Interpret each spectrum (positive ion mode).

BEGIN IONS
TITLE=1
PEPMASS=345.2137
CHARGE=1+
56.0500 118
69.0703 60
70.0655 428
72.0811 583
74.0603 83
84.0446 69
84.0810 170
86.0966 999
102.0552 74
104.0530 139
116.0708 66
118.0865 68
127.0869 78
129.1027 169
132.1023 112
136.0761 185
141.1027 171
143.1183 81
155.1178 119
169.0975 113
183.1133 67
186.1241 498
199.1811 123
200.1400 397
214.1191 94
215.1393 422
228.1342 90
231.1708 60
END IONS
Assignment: C15H29N4O5+; most likely C15H28N4O5 as [M+H]+. No structure assigned. Estimated probability 0.97. It comes off at 122 s.
Structure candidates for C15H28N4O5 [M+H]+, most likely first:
- Asn-Val-Ile, CCC(C)C(NC(=O)C(NC(=O)C(N)CC(N)=O)C(C)C)C(=O)O 0.16
- Asn-Val-Leu, CC(C)CC(NC(=O)C(NC(=O)C(N)CC(N)=O)C(C)C)C(=O)O 0.06
- none of these 0.78
Peak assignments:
- m/z 231.1708 C11H23N2O3+
- m/z 228.1342 C10H18N3O3+
- m/z 215.1393 C10H19N2O3+
- m/z 214.1191 C9H16N3O3+
- m/z 200.1400 C9H18N3O2+
- m/z 199.1811 C11H23N2O+
- m/z 186.1241 C8H16N3O2+
- m/z 183.1133 C9H15N2O2+
- m/z 169.0975 C8H13N2O2+
- m/z 155.1178 C8H15N2O+
- m/z 143.1183 C7H15N2O+
- m/z 141.1027 C7H13N2O+
- m/z 136.0761 C8H10NO+
- m/z 132.1023 C6H14NO2+
- m/z 129.1027 C6H13N2O+
- m/z 127.0869 C6H11N2O+
- m/z 118.0865 C5H12NO2+
- m/z 116.0708 C5H10NO2+
- m/z 102.0552 C4H8NO2+
- m/z 86.0966 C5H12N+
- m/z 84.0810 C5H10N+
- m/z 84.0446 C4H6NO+
- m/z 74.0603 C3H8NO+
- m/z 72.0811 C4H10N+
- m/z 70.0655 C4H8N+
- m/z 69.0703 C5H9+
- m/z 56.0500 C3H6N+

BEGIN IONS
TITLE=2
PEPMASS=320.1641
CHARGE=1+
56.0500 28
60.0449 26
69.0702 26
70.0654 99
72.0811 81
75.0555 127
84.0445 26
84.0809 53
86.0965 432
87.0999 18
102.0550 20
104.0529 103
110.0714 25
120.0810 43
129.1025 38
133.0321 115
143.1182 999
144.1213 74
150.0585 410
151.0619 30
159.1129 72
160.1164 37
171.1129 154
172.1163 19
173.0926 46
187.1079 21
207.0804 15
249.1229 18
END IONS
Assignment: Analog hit: Leu-met | CSCCC(NC(=O)C(N)CC(C)C)C(=O)O | [M+H]+ | delta +57.0215 | +C2H3NO. (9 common, 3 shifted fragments) That gives C13H25N3O4S ([M+H]+). The scaffold is a hypothesis. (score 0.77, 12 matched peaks). It comes off at 123 s.
Peak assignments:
- m/z 207.0804 C7H15N2O3S+
- m/z 173.0926 C7H13N2O3+
- m/z 150.0585 C5H12NO2S+
- m/z 143.1182 C7H15N2O+
- m/z 133.0321 C5H9O2S+
- m/z 129.1025 C6H13N2O+
- m/z 120.0810 C8H10N+
- m/z 110.0714 C5H8N3+
- m/z 104.0529 C4H10NS+
- m/z 102.0550 C4H8NO2+
- m/z 86.0965 C5H12N+
- m/z 84.0809 C5H10N+
- m/z 84.0445 C4H6NO+
- m/z 72.0811 C4H10N+
- m/z 70.0654 C4H8N+
- m/z 69.0702 C5H9+
- m/z 56.0500 C3H6N+

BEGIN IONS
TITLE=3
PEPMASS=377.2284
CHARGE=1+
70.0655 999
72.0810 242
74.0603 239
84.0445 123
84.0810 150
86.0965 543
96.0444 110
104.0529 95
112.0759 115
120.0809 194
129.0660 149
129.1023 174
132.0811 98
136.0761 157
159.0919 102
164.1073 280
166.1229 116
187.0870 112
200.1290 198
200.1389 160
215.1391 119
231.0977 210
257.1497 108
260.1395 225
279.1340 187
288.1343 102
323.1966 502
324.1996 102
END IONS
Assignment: Best ion formula, uncertain: C17H33N2O7+. Estimated probability 0.72. It comes off at 127 s.
Peak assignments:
- m/z 323.1966 C17H27N2O4+ (loss of 3 H2O)
- m/z 279.1340 C14H19N2O4+ (loss of C3H14O3)
- m/z 257.1497 C12H21N2O4+
- m/z 231.0977 C9H15N2O5+
- m/z 215.1391 C10H19N2O3+
- m/z 200.1290 C10H18NO3+
- m/z 187.0870 C11H11N2O+
- m/z 166.1229 C10H16NO+
- m/z 164.1073 C10H14NO+
- m/z 159.0919 C10H11N2+
- m/z 136.0761 C8H10NO+
- m/z 132.0811 C9H10N+
- m/z 129.1023 C6H13N2O+
- m/z 129.0660 C5H9N2O2+
- m/z 120.0809 C8H10N+
- m/z 112.0759 C6H10NO+
- m/z 96.0444 C5H6NO+
- m/z 86.0965 C5H12N+
- m/z 84.0810 C5H10N+
- m/z 84.0445 C4H6NO+
- m/z 74.0603 C3H8NO+
- m/z 72.0810 C4H10N+
- m/z 70.0655 C4H8N+

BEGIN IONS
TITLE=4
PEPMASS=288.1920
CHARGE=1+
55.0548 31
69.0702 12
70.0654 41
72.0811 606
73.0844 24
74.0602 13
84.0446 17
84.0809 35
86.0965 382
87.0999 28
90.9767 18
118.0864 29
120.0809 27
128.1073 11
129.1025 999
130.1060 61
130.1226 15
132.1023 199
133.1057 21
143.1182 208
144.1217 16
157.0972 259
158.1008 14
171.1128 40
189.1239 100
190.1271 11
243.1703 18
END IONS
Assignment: C13H26N3O4+; most likely C13H25N3O4 as [M+H]+. No structure assigned. Estimated probability 0.98. It comes off at 134 s.
Structure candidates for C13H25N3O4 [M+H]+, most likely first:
- Gly-Val-Leu, CC(C)CC(NC(=O)C(NC(=O)CN)C(C)C)C(=O)O 0.32
- Gly-Val-Ile, CCC(C)C(NC(=O)C(NC(=O)CN)C(C)C)C(=O)O 0.07
- none of these 0.61
Peak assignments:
- m/z 189.1239 C8H17N2O3+ (loss of C5H9NO)
- m/z 157.0972 C7H13N2O2+
- m/z 143.1182 C7H15N2O+
- m/z 132.1023 C6H14NO2+
- m/z 129.1025 C6H13N2O+
- m/z 86.0965 C5H12N+
- m/z 72.0811 C4H10N+
- m/z 70.0654 C4H8N+

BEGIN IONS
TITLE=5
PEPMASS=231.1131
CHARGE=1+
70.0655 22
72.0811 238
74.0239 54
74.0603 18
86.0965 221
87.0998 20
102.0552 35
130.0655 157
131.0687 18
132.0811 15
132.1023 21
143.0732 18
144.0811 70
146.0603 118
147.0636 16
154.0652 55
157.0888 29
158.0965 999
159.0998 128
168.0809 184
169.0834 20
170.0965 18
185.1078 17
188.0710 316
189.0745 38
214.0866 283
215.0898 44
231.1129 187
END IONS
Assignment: Putatively Tetrahydroharman-3-carboxylic acid (C13H14N2O2, [M+H]+): CC1NC(C(=O)O)Cc2c1[nH]c1ccccc21. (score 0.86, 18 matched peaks). It comes off at 137 s.
Peak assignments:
- m/z 231.1129 C13H15N2O2+ (precursor)
- m/z 214.0866 C13H12NO2+ (loss of NH3)
- m/z 188.0710 C11H10NO2+ (loss of C2H5N)
- m/z 185.1078 C12H13N2+ (loss of CH2O2)
- m/z 170.0965 C12H12N+ (loss of CH3NO2)
- m/z 168.0809 C12H10N+ (loss of CH5NO2)
- m/z 158.0965 C11H12N+ (loss of C2H3NO2)
- m/z 154.0652 C11H8N+ (loss of C2H7NO2)
- m/z 146.0603 C9H8NO+ (loss of C4H7NO)
- m/z 144.0811 C10H10N+ (loss of C3H5NO2)
- m/z 132.0811 C9H10N+ (loss of C4H5NO2)
- m/z 130.0655 C9H8N+ indolylmethyl (quinolinium)
- m/z 102.0552 C4H8NO2+
- m/z 74.0239 C2H4NO2+
